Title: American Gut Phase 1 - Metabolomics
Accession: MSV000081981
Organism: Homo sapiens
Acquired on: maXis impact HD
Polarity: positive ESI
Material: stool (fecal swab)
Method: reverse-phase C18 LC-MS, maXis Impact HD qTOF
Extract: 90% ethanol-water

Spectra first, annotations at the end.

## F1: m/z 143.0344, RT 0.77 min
79.0191|0.12
82.9399|0.07
84.9569|0.04
97.0307|0.04
97.9685|0.10
98.9730|0.05
116.9696|0.04
119.9735|0.05
124.8397|0.05
125.0226|1.00 (C6H5O3+ (loss of H2O))
126.0278|0.06
131.9745|0.09
141.0588|0.08
143.0322|0.17 (precursor)
## F2: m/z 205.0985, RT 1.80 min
90.9785|0.03
115.0535|0.11
117.0560|0.03
118.0651|0.02 (C8H8N+ (loss of C3H5NO2))
124.0885|0.04
130.0717|0.05
131.0366|0.04
133.0887|0.03
143.0761|0.03
144.0810|0.11 (C10H10N+ (loss of CH3NO2))
146.0594|0.49 (C9H8NO+ (loss of C2H5NO))
158.0010|0.03
159.0887|0.08
170.0553|0.03
188.0698|1.00 (C11H10NO2+ (loss of NH3))
188.2367|0.02
189.0736|0.12
205.0967|0.13 (precursor)
## F3: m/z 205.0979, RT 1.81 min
85.0668|0.02
117.0553|0.02
118.0661|0.10
130.0663|0.04
132.0817|0.11
132.9621|0.02
143.0774|0.06
144.0796|0.07 (C10H10N+ (loss of CH3NO2))
145.0890|0.01
146.0605|0.30 (C9H8NO+ (loss of C2H5NO))
147.0659|0.02
147.0932|0.01
159.0924|0.07 (C10H11N2+ (loss of CH2O2))
160.0747|0.02 (C10H10NO+ (loss of CH3NO))
188.0313|0.03
188.0719|1.00
189.0742|0.03
190.0701|0.03
## F4: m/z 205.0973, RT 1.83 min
115.0585|0.04
117.0625|0.04
118.0642|0.11 (C8H8N+ (loss of C3H5NO2))
121.0982|0.02
123.1124|0.02
131.0383|0.03
132.0813|0.12 (C9H10N+ (loss of C2H3NO2))
142.0668|0.02
143.0727|0.03
144.0843|0.11
146.0585|0.44
147.0620|0.04
159.0939|0.07
170.0367|0.02
170.0604|0.05 (C11H8NO+ (loss of H2O + NH3))
188.0703|1.00 (C11H10NO2+ (loss of NH3))
189.0744|0.05
205.0957|0.08 (precursor)
## F5: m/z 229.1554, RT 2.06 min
84.0825|0.04
86.0976|0.47
115.0476|0.06
116.0709|1.00 (C5H10NO2+)
117.0679|0.05
132.0992|0.04
168.0743|0.06
181.9515|0.04
183.0233|0.07
183.0806|0.06
184.0844|0.05
193.1352|0.06
201.1045|0.05
203.9732|0.06
211.1135|0.05
213.1265|0.07
215.1018|0.06
229.1544|0.65 (precursor)
## F6: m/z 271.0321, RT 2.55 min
92.0494|0.06 (C6H6N+ (piece *c1ccc(N)cc1))
108.0434|0.15 (C6H6NO+)
110.0616|0.02
116.0267|0.03 (C3H6N3S+)
120.0554|0.05
156.0116|1.00 (C6H6NO2S+ (piece *S(=O)(=O)c1ccc(N)cc1))
157.0141|0.09
179.1009|0.01
241.0264|0.01
271.0316|0.33 (precursor)
## F7: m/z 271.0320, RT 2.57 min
92.0498|0.15 (C6H6N+ (piece *c1ccc(N)cc1))
108.0445|0.14 (C6H6NO+)
116.0281|0.06 (C3H6N3S+)
156.0115|1.00 (C6H6NO2S+ (piece *S(=O)(=O)c1ccc(N)cc1))
157.0143|0.09
158.0073|0.03
271.0324|0.61 (precursor)
## F8: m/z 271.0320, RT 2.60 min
92.0498|0.10 (C6H6N+ (piece *c1ccc(N)cc1))
93.0529|0.01
108.0452|0.16
109.0483|0.01
116.0270|0.05 (C3H6N3S+)
120.0546|0.01
156.0112|1.00 (C6H6NO2S+ (piece *S(=O)(=O)c1ccc(N)cc1))
157.0146|0.08
158.0081|0.02 (C6H8NS2+)
271.0317|0.55 (precursor)
## F9: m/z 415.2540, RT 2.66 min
87.0448|0.04 (C4H7O2+)
89.0601|0.84 (C4H9O2+ (piece *CCOCCO))
90.0633|0.03
107.0699|0.02 (C4H11O3+ (piece *OCCOCCO))
131.0702|0.03 (C6H11O3+)
133.0859|1.00 (C6H13O3+ (piece *CCOCCOCCO))
134.0886|0.04
175.0963|0.02 (C8H15O4+)
177.1123|0.54 (C8H17O4+ (piece *CCOCCOCCOCCO))
178.1149|0.04
221.1381|0.16 (C10H21O5+ (piece *CCOCCOCCOCCOCCO))
239.1482|0.03 (C10H23O6+ (piece *OCCOCCOCCOCCOCCO))
265.1642|0.06 (C12H25O6+ (piece *CCOCCOCCOCCOCCOCCO))
283.1762|0.04 (C12H27O7+ (piece *OCCOCCOCCOCCOCCOCCO))
309.1918|0.03 (C14H29O7+ (piece *CCOCCOCCOCCOCCOCCOCCO))
327.2008|0.06 (C14H31O8+ (piece *OCCOCCOCCOCCOCCOCCOCCO))
371.2281|0.08 (C16H35O9+ (loss of C2H4O))
415.2541|0.94 (precursor)
## F10: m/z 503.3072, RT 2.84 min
87.0448|0.06 (C4H7O2+)
89.0599|0.74 (C4H9O2+ (piece *CCOCCO))
90.0627|0.05
131.0700|0.05 (C6H11O3+)
133.0859|1.00 (C6H13O3+ (piece *CCOCCOCCO))
134.0887|0.07
175.0956|0.05 (C8H15O4+)
177.1127|0.55 (C8H17O4+ (piece *CCOCCOCCOCCO))
178.1166|0.06
221.1387|0.18 (C10H21O5+ (piece *CCOCCOCCOCCOCCO))
265.1645|0.07 (C12H25O6+ (piece *CCOCCOCCOCCOCCOCCO))
283.1751|0.05 (C12H27O7+ (piece *OCCOCCOCCOCCOCCOCCO))
309.1915|0.07
353.2170|0.03
397.2425|0.03
415.2575|0.03
459.2792|0.08
503.3065|0.80 (precursor)
## F11: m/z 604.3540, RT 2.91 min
87.0429|0.03
89.0600|0.13 (C4H9O2+)
111.0446|0.03 (C6H7O2+)
125.0569|0.03
131.0712|0.04
133.0853|0.14 (C6H13O3+)
155.0717|0.04
177.1077|0.02
199.1008|0.03
283.1766|0.02
287.1482|0.03
293.1429|0.03
499.2742|0.03
543.3027|0.02
587.3289|0.84 (C26H51O14+ (loss of NH3))
588.3301|0.27
589.3405|0.06
604.3547|1.00 (precursor)
## F12: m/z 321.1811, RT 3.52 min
83.0855|0.12 (C6H11+)
108.0827|0.16
126.0920|0.31 (C7H12NO+)
136.0758|0.24 (C8H10NO+)
150.0905|0.42 (C9H12NO+)
168.1025|1.00 (C9H14NO2+)
169.1055|0.08
178.0868|0.49 (C10H12NO2+)
179.0924|0.07
196.0958|0.38 (C10H14NO3+)
261.1606|0.05 (C15H21N2O2+ (loss of C2H4O2))
275.1747|0.33 (C16H23N2O2+ (loss of CH2O2))
276.1831|0.06
293.1865|0.26 (C16H25N2O3+ (loss of CO))
294.1901|0.07
303.1704|0.86 (C17H23N2O3+ (loss of H2O))
304.1713|0.12
321.1818|0.98 (precursor)

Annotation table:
F1 (143.0344): Likely formula C6H6O4 ([M+H]+, ion C6H7O4+).
Possible structures for C6H6O4 [M+H]+ (probability): 0.13 cis,cis-muconic acid, O=C(O)C=CC=CC(=O)O; 0.06 4-hydroxymuconic semialdehyde, O=CC=C(O)C=CC(=O)O; 0.04 5-hydroxymethyl-2-furancarboxylic acid, O=C(O)c1ccc(CO)o1; 0.77 something else
F2 (205.0985): Neutral formula C11H12N2O2 ([M+H]+); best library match Tryptophan, SMILES c1[nH]c2ccccc2c1CC(N)C(=O)O. Ambiguous: O=C(O)CNCc1c[nH]c2ccccc12 fits too.
F3 (205.0979): C11H12N2O2, seen as [M+H]+. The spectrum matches Tryptophan, NC(Cc1c[nH]c2ccccc12)C(=O)O (MSI level 2). Alternative with the same formula: O=C(O)CNCc1c[nH]c2ccccc12.
F4 (205.0973): [M+H]+, C11H12N2O2, C(c1c[nH]c2ccccc12)C(N)C(=O)O, Tryptophan [level 2] Ambiguous: O=C(O)CNCc1c[nH]c2ccccc12 fits too.
F5 (229.1554): Likely formula C11H20N2O3 ([M+H]+, ion C11H21N2O3+).
Possible structures for C11H20N2O3 [M+H]+ (probability): 0.10 Leucylproline, CC(C)CC(N)C(=O)N1CCCC1C(=O)O; 0.05 H-Ile-Pro-OH, CCC(C)C(N)C(=O)N1CCCC1C(=O)O; 0.85 something else
F6 (271.0321): Level 2: sulfamethizole | C9H10N4O2S2 | [M+H]+ | Cc1nnc(NS(=O)(=O)c2ccc(N)cc2)s1
F7 (271.0320): sulfamethizole, C9H10N4O2S2, [M+H]+, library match (level 2). SMILES Cc1nnc(NS(=O)(=O)c2ccc(N)cc2)s1 Isomers are not excluded.
F8 (271.0320): sulfamethizole, C9H10N4O2S2, [M+H]+, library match (level 2). SMILES Cc1nnc(NS(=O)(=O)c2ccc(N)cc2)s1
F9 (415.2540): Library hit: Nonaethylene glycol; C18H38O10; [M+H]+; OCCOCCOCCOCCOCCOCCOCCOCCOCCO.
F10 (503.3072): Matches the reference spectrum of undecaethylene glycol. Formula C22H46O12, ion [M+H]+, structure OCCOCCOCCOCCOCCOCCOCCOCCOCCOCCOCCO. No standard was run, so an isomer is possible.
F11 (604.3540): Likely formula C26H50O14 ([M+NH4]+, ion C26H54NO14+).
F12 (321.1811): Likely formula C17H24N2O4 ([M+H]+, ion C17H25N2O4+).
